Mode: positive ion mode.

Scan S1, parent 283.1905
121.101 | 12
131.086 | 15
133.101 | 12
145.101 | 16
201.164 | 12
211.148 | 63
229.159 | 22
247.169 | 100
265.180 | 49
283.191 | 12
The ion is C16H27O4+. Confidence 1.00. Elutes at 567 s.
Peak assignments: 283.191 precursor; 265.180 C16H25O3+ (H2O lost); 247.169 C16H23O2+ (2 H2O lost); 229.159 C16H21O+ (3 H2O lost); 211.148 C16H19+ (H8O4 lost); 201.164 C15H21+ (CH6O4 lost); 145.101 C11H13+; 133.101 C10H13+; 131.086 C10H11+; 121.101 C9H13+

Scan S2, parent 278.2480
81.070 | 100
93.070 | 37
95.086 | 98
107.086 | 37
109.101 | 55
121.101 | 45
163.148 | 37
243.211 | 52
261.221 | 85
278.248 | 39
The ion is C18H32NO+. Confidence 0.96. Elutes at 570 s.
Peak assignments: 278.248 precursor; 261.221 C18H29O+ (NH3 lost); 243.211 C18H27+ (H2O + NH3 lost); 163.148 C12H19+; 121.101 C9H13+; 109.101 C8H13+; 107.086 C8H11+; 95.086 C7H11+; 93.070 C7H9+; 81.070 C6H9+

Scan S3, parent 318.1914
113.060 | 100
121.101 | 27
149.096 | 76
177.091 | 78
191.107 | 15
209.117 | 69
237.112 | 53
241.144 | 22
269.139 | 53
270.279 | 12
Likely formula C15H24O6 ([M+NH4]+, ion C15H28NO6+). Confidence 0.99. Elutes at 572 s.
Peak assignments: 269.139 C14H21O5+ (CH7NO lost); 241.144 C13H21O4+ (C2H7NO2 lost); 237.112 C13H17O4+ (C2H11NO2 lost); 209.117 C12H17O3+; 191.107 C12H15O2+; 149.096 C10H13O+; 121.101 C9H13+; 113.060 C6H9O2+

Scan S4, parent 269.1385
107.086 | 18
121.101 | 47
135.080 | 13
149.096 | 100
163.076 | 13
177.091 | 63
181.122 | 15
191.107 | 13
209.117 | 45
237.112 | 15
The ion is C14H21O5+. Confidence 1.00. Elutes at 574 s.
Peak assignments: 237.112 C13H17O4+ (CH4O lost); 209.117 C12H17O3+ (C2H4O2 lost); 191.107 C12H15O2+ (C2H6O3 lost); 181.122 C11H17O2+ (C3H4O3 lost); 177.091 C11H13O2+ (C3H8O3 lost); 163.076 C10H11O2+; 149.096 C10H13O+; 135.080 C9H11O+; 121.101 C9H13+; 107.086 C8H11+

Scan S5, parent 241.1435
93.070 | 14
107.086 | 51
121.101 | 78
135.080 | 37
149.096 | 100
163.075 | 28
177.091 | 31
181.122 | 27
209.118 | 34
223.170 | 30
The ion is C13H21O4+. Confidence 1.00. Possibly an in-source product of S3. Elutes at 574 s.
Peak assignments: 209.118 C12H17O3+ (CH4O lost); 181.122 C11H17O2+ (C2H4O2 lost); 177.091 C11H13O2+ (C2H8O2 lost); 163.075 C10H11O2+ (C3H10O2 lost); 149.096 C10H13O+ (C3H8O3 lost); 135.080 C9H11O+; 121.101 C9H13+; 107.086 C8H11+; 93.070 C7H9+

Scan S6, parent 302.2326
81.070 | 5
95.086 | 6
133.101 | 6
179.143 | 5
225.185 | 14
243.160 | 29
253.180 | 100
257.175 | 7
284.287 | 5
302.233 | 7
The ion is C16H32NO4+. Confidence 1.00. Elutes at 580 s.
Peak assignments: 302.233 precursor; 257.175 C14H25O4+ (C2H7N lost); 253.180 C15H25O3+ (CH7NO lost); 243.160 C13H23O4+ (C3H9N lost); 225.185 C14H25O2+ (C2H7NO2 lost); 133.101 C10H13+; 95.086 C7H11+; 81.070 C6H9+

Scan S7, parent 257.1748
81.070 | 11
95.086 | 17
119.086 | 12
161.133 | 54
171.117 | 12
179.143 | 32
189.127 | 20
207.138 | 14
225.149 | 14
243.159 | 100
The ion is C14H25O4+. Confidence 1.00. Elutes at 581 s.
Peak assignments: 243.159 C13H23O4+ (CH2 lost); 225.149 C13H21O3+ (CH4O lost); 207.138 C13H19O2+ (CH6O2 lost); 189.127 C13H17O+ (CH8O3 lost); 179.143 C12H19O+ (C2H6O3 lost); 171.117 C13H15+ (CH10O4 lost); 161.133 C12H17+ (C2H8O4 lost); 119.086 C9H11+; 95.086 C7H11+; 81.070 C6H9+

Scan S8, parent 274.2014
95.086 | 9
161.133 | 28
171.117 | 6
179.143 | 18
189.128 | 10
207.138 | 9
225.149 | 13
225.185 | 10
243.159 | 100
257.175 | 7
The ion is C14H28NO4+. Confidence 1.00. Elutes at 582 s.
Peak assignments: 257.175 C14H25O4+ (NH3 lost); 243.159 C13H23O4+ (CH5N lost); 225.149 C13H21O3+ (CH7NO lost); 207.138 C13H19O2+ (CH9NO2 lost); 189.128 C13H17O+ (CH11NO3 lost); 179.143 C12H19O+ (C2H9NO3 lost); 171.117 C13H15+; 161.133 C12H17+; 95.086 C7H11+

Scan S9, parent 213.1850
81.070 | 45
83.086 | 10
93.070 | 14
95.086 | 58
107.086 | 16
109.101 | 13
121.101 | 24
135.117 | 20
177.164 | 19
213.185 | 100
The ion is C13H25O2+. Confidence 1.00. Elutes at 583 s.
Peak assignments: 213.185 precursor; 177.164 C13H21+ (2 H2O lost); 135.117 C10H15+ (C3H10O2 lost); 109.101 C8H13+; 107.086 C8H11+; 95.086 C7H11+; 93.070 C7H9+; 83.086 C6H11+; 81.070 C6H9+

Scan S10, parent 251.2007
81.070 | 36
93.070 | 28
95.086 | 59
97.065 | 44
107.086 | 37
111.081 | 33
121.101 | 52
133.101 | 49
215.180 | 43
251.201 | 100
The ion is C16H27O2+. Confidence 0.99. Elutes at 585 s.
Peak assignments: 251.201 precursor; 215.180 C16H23+ (2 H2O lost); 133.101 C10H13+; 121.101 C9H13+; 111.081 C7H11O+; 107.086 C8H11+; 97.065 C6H9O+; 95.086 C7H11+; 93.070 C7H9+; 81.070 C6H9+

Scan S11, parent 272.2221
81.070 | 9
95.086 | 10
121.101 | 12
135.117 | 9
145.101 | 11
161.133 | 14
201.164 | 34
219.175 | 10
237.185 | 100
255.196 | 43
The ion is C15H30NO3+. Confidence 1.00. Elutes at 586 s.
Peak assignments: 255.196 C15H27O3+ (NH3 lost); 237.185 C15H25O2+ (H2O + NH3 lost); 219.175 C15H23O+ (2 H2O + NH3 lost); 201.164 C15H21+ (H9NO3 lost); 161.133 C12H17+; 145.101 C11H13+; 135.117 C10H15+; 121.101 C9H13+; 95.086 C7H11+; 81.070 C6H9+

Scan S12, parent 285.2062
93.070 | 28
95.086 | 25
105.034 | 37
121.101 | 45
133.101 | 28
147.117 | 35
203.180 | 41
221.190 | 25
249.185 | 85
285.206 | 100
The ion is C16H29O4+. Confidence 1.00. Elutes at 588 s.
Peak assignments: 285.206 precursor; 249.185 C16H25O2+ (2 H2O lost); 221.190 C15H25O+ (CH2O2 + H2O lost); 203.180 C15H23+ (CH6O4 lost); 147.117 C11H15+; 133.101 C10H13+; 121.101 C9H13+; 105.034 C7H5O+; 95.086 C7H11+; 93.070 C7H9+

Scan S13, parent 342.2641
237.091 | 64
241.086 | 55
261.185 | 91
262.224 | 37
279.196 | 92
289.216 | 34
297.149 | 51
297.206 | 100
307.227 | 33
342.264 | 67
The ion is C19H36NO4+. Confidence 0.92. Elutes at 590 s.
Peak assignments: 342.264 precursor; 307.227 C19H31O3+ (H2O + NH3 lost); 297.206 C17H29O4+ (C2H7N lost); 289.216 C19H29O2+ (2 H2O + NH3 lost); 279.196 C17H27O3+ (C2H9NO lost); 261.185 C17H25O2+ (C2H11NO2 lost)

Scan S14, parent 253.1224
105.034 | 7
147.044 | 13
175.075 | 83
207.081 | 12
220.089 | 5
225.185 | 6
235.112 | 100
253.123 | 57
The ion is C17H17O2+. Confidence 1.00. Elutes at 590 s.
Peak assignments: 253.123 precursor; 235.112 C17H15O+ (H2O lost); 207.081 C15H11O+ (C2H6O lost); 175.075 C11H11O2+ (C6H6 lost); 147.044 C9H7O2+; 105.034 C7H5O+

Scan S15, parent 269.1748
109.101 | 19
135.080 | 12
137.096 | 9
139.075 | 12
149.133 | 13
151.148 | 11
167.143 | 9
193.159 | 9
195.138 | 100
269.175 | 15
Likely formula C15H24O4 ([M+H]+, ion C15H25O4+). Confidence 0.91. Elutes at 594 s.
Peak assignments: 269.175 precursor; 195.138 C12H19O2+ (C3H6O2 lost); 193.159 C13H21O+ (C2H4O3 lost); 167.143 C11H19O+; 151.148 C11H19+; 149.133 C11H17+; 139.075 C8H11O2+; 137.096 C9H13O+; 135.080 C9H11O+; 109.101 C8H13+

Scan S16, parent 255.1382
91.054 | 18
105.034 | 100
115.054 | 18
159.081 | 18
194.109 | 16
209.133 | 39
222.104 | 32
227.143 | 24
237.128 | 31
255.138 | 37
The ion is C17H19O2+. Confidence 1.00. Elutes at 599 s.
Peak assignments: 255.138 precursor; 237.128 C17H17O+ (H2O lost); 227.143 C16H19O+ (CO lost); 222.104 C16H14O+•; 209.133 C16H17+ (CH2O2 lost); 194.109 C15H14+•; 159.081 C11H11O+ (C6H8O lost); 115.054 C9H7+; 105.034 C7H5O+; 91.054 C7H7+

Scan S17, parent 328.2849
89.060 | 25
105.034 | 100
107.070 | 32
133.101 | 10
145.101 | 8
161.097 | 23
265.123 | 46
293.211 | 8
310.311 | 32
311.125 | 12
The ion is C19H38NO3+. This ion alone may not settle the call. Confidence 0.95. Elutes at 601 s.
Peak assignments: 161.097 C11H13O+; 145.101 C11H13+; 133.101 C10H13+; 107.070 C4H11O3+; 105.034 C7H5O+

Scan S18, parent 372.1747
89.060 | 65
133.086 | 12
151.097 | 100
Not annotated. Elutes at 602 s.

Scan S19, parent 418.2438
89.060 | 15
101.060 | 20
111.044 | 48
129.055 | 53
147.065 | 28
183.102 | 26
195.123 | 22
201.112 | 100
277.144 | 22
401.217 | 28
The ion is C20H36NO8+. Confidence 1.00. Elutes at 602 s.
Peak assignments: 401.217 C20H33O8+ (NH3 lost); 201.112 C10H17O4+; 195.123 C8H19O5+; 183.102 C10H15O3+; 147.065 C6H11O4+; 129.055 C6H9O3+; 111.044 C6H7O2+; 101.060 C5H9O2+; 89.060 C4H9O2+

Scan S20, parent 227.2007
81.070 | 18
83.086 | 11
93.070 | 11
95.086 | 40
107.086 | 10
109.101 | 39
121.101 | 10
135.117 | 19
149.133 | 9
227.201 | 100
Likely formula C14H26O2 ([M+H]+, ion C14H27O2+). Confidence 0.90. Elutes at 603 s.
Candidates for C14H26O2 [M+H]+, with the chance of each: 14-hydroxytetradec-9-en-2-one, CC(=O)CCCCCCC=CCCCCO, p=0.26; none of these, p=0.74
Peak assignments: 227.201 precursor; 149.133 C11H17+ (C3H10O2 lost); 121.101 C9H13+; 109.101 C8H13+; 107.086 C8H11+; 95.086 C7H11+; 93.070 C7H9+; 83.086 C6H11+; 81.070 C6H9+

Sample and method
Source given for the study: environmental samples
MS platform: Q Exactive
Study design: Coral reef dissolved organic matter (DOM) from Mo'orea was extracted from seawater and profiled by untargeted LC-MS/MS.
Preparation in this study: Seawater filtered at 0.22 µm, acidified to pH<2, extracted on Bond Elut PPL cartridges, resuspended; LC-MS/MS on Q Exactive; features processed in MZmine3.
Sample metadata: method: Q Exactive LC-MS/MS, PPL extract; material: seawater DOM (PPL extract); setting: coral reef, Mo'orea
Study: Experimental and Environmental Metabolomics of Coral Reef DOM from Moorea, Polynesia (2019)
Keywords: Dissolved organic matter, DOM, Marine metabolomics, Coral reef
